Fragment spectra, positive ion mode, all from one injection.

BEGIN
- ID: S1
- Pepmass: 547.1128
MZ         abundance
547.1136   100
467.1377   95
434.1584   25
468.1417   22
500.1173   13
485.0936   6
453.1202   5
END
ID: No confident match or formula. It comes off at 507 s.

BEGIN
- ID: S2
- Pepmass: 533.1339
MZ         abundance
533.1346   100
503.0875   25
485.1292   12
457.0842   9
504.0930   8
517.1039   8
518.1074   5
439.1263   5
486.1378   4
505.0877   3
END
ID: No confident match or formula. It comes off at 489 s.

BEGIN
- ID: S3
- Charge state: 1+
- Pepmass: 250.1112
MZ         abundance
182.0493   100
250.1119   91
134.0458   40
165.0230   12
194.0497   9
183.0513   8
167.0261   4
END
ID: C11H16N5S+; most likely C11H15N5S as [M+H]+. No structure assigned. Likely class: Imidazopyrimidines. Estimated probability 0.98. It comes off at 436 s.
Possible structures for C11H15N5S [M+H]+ (probability): N-(3-methylbut-2-enyl)-2-methylsulfanyl-7H-purin-6-amine, CSc1nc(NCC=C(C)C)c2[nH]cnc2n1 (34%); none of these (66%)
Peak formulas, by exact mass: 134.0458 C5H4N5+ loss of C6H12S; 165.0230 C6H5N4S+ loss of C5H11N; 182.0493 C6H8N5S+ loss of C5H8; 194.0497 C7H8N5S+ loss of C4H8; 250.1119 C11H16N5S+ precursor

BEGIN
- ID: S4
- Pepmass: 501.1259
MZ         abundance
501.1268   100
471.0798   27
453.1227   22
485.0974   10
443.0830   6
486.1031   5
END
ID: No annotation. It comes off at 460 s.

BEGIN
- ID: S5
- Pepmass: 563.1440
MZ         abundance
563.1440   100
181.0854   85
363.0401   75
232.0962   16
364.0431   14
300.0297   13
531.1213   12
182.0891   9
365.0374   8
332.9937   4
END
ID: No annotation. It comes off at 490 s.

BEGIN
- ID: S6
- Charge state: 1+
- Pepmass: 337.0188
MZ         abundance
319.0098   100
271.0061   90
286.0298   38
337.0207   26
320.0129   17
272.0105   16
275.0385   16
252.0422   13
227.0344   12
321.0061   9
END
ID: C15H13O5S2+; most likely C15H12O5S2 as [M+H]+. No structure assigned. Estimated probability 0.93. It comes off at 511 s.
Peak formulas, by exact mass: 227.0344 C13H7O4+ loss of C2H6OS2; 275.0385 C14H11O4S+ loss of CH2OS; 286.0298 C15H10O4S+•; 319.0098 C15H11O4S2+ loss of H2O; 337.0207 C15H13O5S2+ precursor

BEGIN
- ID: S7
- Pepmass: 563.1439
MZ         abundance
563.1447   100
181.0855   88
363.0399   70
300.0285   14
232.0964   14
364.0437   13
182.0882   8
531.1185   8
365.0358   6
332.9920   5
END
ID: Unknown. It comes off at 489 s.

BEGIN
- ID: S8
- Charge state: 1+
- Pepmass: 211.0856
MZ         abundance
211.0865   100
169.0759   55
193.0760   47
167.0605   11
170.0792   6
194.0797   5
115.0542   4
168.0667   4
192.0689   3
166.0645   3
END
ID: C13H10N2O, [M+H]+: 1-acetyl beta carboline or an isomer (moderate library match). CC(=O)c1nccc2c1[nH]c1ccccc12. It comes off at 458 s.
Peak formulas, by exact mass: 166.0645 C12H8N+ loss of CH3NO; 167.0605 C11H7N2+ loss of C2H4O; 169.0759 C11H9N2+ loss of C2H2O; 193.0760 C13H9N2+ loss of H2O; 211.0865 C13H11N2O+ precursor

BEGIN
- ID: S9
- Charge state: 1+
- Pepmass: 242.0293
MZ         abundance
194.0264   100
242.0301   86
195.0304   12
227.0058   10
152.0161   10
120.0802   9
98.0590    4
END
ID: C10H12NO2S2+; most likely C10H11NO2S2 as [M+H]+. No structure assigned. Estimated probability 0.72. It comes off at 439 s.
Peak formulas, by exact mass: 98.0590 C5H8NO+ loss of C5H4OS2; 120.0802 C8H10N+ loss of C2H2O2S2; 152.0161 C7H6NOS+ loss of C3H6OS; 194.0264 C9H8NO2S+ loss of CH4S; 227.0058 C9H9NO2S2+•; 242.0301 C10H12NO2S2+ precursor

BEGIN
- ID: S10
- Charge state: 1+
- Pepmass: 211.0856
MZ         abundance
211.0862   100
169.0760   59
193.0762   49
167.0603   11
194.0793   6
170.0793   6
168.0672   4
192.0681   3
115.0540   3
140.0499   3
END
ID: Neutral formula C13H10N2O ([M+H]+); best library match 1-acetyl beta carboline, SMILES CC(=O)c1nccc2c1[nH]c1ccccc12. Class: Alkaloids and derivatives / Harmala alkaloids. It comes off at 460 s.
Peak formulas, by exact mass: 167.0603 C11H7N2+ loss of C2H4O; 169.0760 C11H9N2+ loss of C2H2O; 193.0762 C13H9N2+ loss of H2O; 211.0862 C13H11N2O+ precursor

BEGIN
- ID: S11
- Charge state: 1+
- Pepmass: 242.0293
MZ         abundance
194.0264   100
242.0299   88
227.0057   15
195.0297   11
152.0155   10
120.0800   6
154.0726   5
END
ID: C10H12NO2S2+; most likely C10H11NO2S2 as [M+H]+. No structure assigned. Estimated probability 0.72. It comes off at 440 s.
Peak formulas, by exact mass: 120.0800 C8H10N+ loss of C2H2O2S2; 152.0155 C7H6NOS+ loss of C3H6OS; 194.0264 C9H8NO2S+ loss of CH4S; 227.0057 C9H9NO2S2+•; 242.0299 C10H12NO2S2+ precursor

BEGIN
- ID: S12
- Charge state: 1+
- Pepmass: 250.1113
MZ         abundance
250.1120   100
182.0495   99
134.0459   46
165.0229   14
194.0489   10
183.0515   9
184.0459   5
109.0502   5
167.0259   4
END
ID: C11H16N5S+; most likely C11H15N5S as [M+H]+. No structure assigned. Likely class: Imidazopyrimidines. Estimated probability 0.98. It comes off at 433 s.
Possible structures for C11H15N5S [M+H]+ (probability): N-(3-methylbut-2-enyl)-2-methylsulfanyl-7H-purin-6-amine, CSc1nc(NCC=C(C)C)c2[nH]cnc2n1 (34%); none of these (66%)
Peak formulas, by exact mass: 109.0502 C4H5N4+ loss of C7H11NS; 134.0459 C5H4N5+ loss of C6H12S; 165.0229 C6H5N4S+ loss of C5H11N; 182.0495 C6H8N5S+ loss of C5H8; 194.0489 C7H8N5S+ loss of C4H8; 250.1120 C11H16N5S+ precursor

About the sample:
Organism or sample type: Burkholderia
Instrument: impact
Preparation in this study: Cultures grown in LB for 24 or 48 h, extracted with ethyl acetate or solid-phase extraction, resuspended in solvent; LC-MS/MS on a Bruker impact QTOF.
Time: 48 h
Strain: Burkholderia cenocepacia C5424
Extract: ethyl acetate
Medium: LB
Title: Burkholderia trimethoprim LB
